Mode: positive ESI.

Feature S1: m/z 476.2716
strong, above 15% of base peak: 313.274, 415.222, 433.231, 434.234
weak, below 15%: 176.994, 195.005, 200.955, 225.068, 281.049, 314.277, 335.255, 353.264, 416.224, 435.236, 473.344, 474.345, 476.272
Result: C21H44NO7P, [M+Na]+: LPE 16:0 or an isomer (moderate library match). Belongs to lysophosphatidylethanolamine. Eluted at 12.1 min.
Fragment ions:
m/z 313.274 C19H37O3+
m/z 335.255 C19H36NaO3+
m/z 353.264 C19H38NaO4+
m/z 415.222 C19H37NaO6P+ (C2H7NO lost)
m/z 433.231 C19H39NaO7P+ (C2H5N lost)
m/z 476.272 precursor

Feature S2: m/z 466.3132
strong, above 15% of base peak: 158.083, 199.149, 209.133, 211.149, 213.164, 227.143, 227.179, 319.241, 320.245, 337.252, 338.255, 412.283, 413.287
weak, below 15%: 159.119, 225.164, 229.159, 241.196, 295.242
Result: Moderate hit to glycocholic acid, CC(CCC(=O)NCC(=O)O)C1CCC2C3C(O)CC4CC(O)CCC4(C)C3CC(O)C12C; C26H43NO6 as [M+H]+. The formula is firmer than the structure. Compound class: Lipids and lipid-like molecules / Steroids and steroid derivatives. Eluted at 9.8 min.
Fragment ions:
m/z 158.083 C7H12NO3+
m/z 159.119 C12H15+
m/z 199.149 C15H19+
m/z 209.133 C16H17+
m/z 211.149 C16H19+
m/z 213.164 C16H21+
m/z 225.164 C17H21+
m/z 227.143 C16H19O+
m/z 227.179 C17H23+
m/z 229.159 C16H21O+
m/z 241.196 C18H25+
m/z 319.241 C24H31+
m/z 337.252 C24H33O+
m/z 412.283 C26H38NO3+ (3 H2O lost)

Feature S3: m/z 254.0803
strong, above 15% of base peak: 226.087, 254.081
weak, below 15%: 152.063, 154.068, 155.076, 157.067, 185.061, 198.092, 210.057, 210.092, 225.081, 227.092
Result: The ion is C15H12NO3+. Estimated probability 0.98. Eluted at 10.2 min.
Fragment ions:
m/z 185.061 C12H9O2+ (C3H3NO lost)
m/z 198.092 C13H12NO+ (C2O2 lost)
m/z 210.057 C13H8NO2+ (C2H4O lost)
m/z 210.092 C14H12NO+ (CO2 lost)
m/z 226.087 C14H12NO2+ (CO lost)
m/z 254.081 precursor

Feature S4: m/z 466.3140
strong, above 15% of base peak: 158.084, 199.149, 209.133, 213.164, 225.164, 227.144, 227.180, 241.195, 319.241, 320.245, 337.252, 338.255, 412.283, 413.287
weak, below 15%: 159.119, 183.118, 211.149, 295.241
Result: Tentative: glycocholic acid (C26H43NO6, [M+H]+), CC(CCC(=O)NCC(=O)O)C1CCC2C3C(O)CC4CC(O)CCC4(C)C3CC(O)C12C, or a close isomer. Class: Lipids and lipid-like molecules / Steroids and steroid derivatives. Eluted at 9.9 min.
Fragment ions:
m/z 159.119 C12H15+
m/z 183.118 C14H15+
m/z 199.149 C15H19+
m/z 209.133 C16H17+
m/z 211.149 C16H19+
m/z 213.164 C16H21+
m/z 225.164 C17H21+
m/z 227.144 C16H19O+
m/z 227.180 C17H23+
m/z 241.195 C18H25+
m/z 319.241 C24H31+
m/z 337.252 C24H33O+
m/z 412.283 C26H38NO3+ (3 H2O lost)

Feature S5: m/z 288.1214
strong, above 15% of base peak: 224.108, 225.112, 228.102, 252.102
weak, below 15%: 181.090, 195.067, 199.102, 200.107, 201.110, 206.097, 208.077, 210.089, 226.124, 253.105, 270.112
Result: Likely formula C16H17NO4 ([M+H]+, ion C16H18NO4+). Estimated probability 0.91. Eluted at 3.8 min.
Fragment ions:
m/z 195.067 C10H11O4+ (C6H7N lost)
m/z 200.107 C13H14NO+ (C3H4O3 lost)
m/z 206.097 C15H12N+ (CH6O4 lost)
m/z 208.077 C14H10NO+ (C2H8O3 lost)
m/z 224.108 C15H14NO+ (CH2O2 + H2O lost)
m/z 226.124 C15H16NO+ (CH2O3 lost)
m/z 228.102 C14H14NO2+ (C2H4O2 lost)
m/z 252.102 C16H14NO2+ (2 H2O lost)
m/z 270.112 C16H16NO3+ (H2O lost)

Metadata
Source: Streptomyces
Instrument: Bruker maXis ESI Quadrupole TOF
Study design: Extracts of many Streptomyces strains, mostly insect-associated, were profiled by untargeted LC-MS metabolomics to compare chemical diversity. Each run is a different strain grown on agar, so the design is a strain survey without defined replicate groups.
This injection: extract: methanol, solid phase extraction; material: agar culture extract; medium: YPM agar
Keywords: Streptomyces, Insect-associated
MassIVE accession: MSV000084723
